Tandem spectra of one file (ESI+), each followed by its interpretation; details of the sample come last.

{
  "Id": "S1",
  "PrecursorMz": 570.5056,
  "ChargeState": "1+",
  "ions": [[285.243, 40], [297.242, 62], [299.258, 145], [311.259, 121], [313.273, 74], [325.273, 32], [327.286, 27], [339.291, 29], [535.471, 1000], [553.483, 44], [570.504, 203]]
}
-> Likely formula C34H64O5 ([M+NH4]+, ion C34H68NO5+). Likely class: Glycerolipids. Elutes at 7.1 min.
Peaks:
- 285.243 C17H33O3+
- 297.242 C18H33O3+
- 299.258 C18H35O3+
- 311.259 C19H35O3+
- 313.273 C19H37O3+
- 535.471 C34H63O4+
- 553.483 C34H65O5+

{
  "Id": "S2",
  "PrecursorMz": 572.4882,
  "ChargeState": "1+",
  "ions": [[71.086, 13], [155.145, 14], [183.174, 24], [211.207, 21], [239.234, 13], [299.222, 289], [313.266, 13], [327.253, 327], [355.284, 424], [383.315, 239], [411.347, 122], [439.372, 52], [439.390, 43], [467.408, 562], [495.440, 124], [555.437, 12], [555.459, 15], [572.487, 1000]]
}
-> triacylglycerol; TG 30:0; C33H62O6; [M+NH4]+. Elutes at 7.2 min.
Peaks:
- 183.174 C12H23O+
- 299.222 C17H31O4+
- 327.253 C19H35O4+
- 355.284 C21H39O4+
- 383.315 C23H43O4+
- 411.347 C25H47O4+
- 467.408 C29H55O4+
- 495.440 C31H59O4+
- 572.487 C33H66NO6+ precursor

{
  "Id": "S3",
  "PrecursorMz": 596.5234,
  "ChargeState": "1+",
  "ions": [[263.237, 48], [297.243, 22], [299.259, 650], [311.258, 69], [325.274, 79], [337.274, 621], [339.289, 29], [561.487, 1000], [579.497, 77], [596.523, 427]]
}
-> Head-group and chain ions give diacylglycerol: DG 15:0_18:2, C36H66O5, [M+NH4]+. Double-bond positions are not determined. Elutes at 7.2 min.
Peaks:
- 263.237 C18H31O+
- 299.259 C18H35O3+
- 311.258 C19H35O3+
- 325.274 C20H37O3+
- 337.274 C21H37O3+
- 561.487 C36H65O4+
- 579.497 C36H67O5+
- 596.523 C36H70NO5+ precursor

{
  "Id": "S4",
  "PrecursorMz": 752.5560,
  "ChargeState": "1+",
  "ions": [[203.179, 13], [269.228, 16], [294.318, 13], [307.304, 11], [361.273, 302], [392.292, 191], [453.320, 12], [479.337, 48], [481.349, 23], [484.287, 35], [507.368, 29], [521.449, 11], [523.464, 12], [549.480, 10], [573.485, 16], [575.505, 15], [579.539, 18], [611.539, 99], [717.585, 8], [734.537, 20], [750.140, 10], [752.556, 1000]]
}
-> [M+H]+ of PE O-38:5, C43H78NO7P. Elutes at 7.2 min.
Peaks:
- 203.179 C15H23+
- 269.228 C20H29+
- 294.318 C20H40N+
- 361.273 C23H37O3+
- 392.292 C20H43NO4P+
- 481.349 C28H50O4P+
- 484.287 C25H43NO6P+
- 575.505 C37H67O4+
- 579.539 C37H71O4+
- 611.539 C41H71O3+
- 752.556 C43H79NO7P+ precursor

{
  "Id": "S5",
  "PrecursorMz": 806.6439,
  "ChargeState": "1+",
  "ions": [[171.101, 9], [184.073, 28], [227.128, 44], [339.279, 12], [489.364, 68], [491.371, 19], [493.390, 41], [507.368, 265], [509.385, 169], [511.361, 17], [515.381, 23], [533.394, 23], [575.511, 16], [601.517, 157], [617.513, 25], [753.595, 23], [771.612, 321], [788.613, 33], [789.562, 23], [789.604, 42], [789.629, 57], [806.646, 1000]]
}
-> Composition C48H88NO8+; not identified further. Likely class: Glycerolipids. Elutes at 7.3 min.
Peaks:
- 227.128 C12H19O4+
- 493.390 C30H53O5+
- 507.368 C30H51O6+
- 509.385 C30H53O6+
- 511.361 C29H51O7+
- 601.517 C39H69O4+
- 617.513 C39H69O5+
- 771.612 C48H83O7+
- 789.629 C48H85O8+
- 806.646 C48H88NO8+ precursor

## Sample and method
Sample origin: Homo sapiens
Sample metadata: dose: 1 uM; material: white adipose tissue; time: 7 days; method: positive ion mode
Title: Metabolomics Workbench ST000675 - GNPS - Effects of rosiglitazone treatment on lipid composition
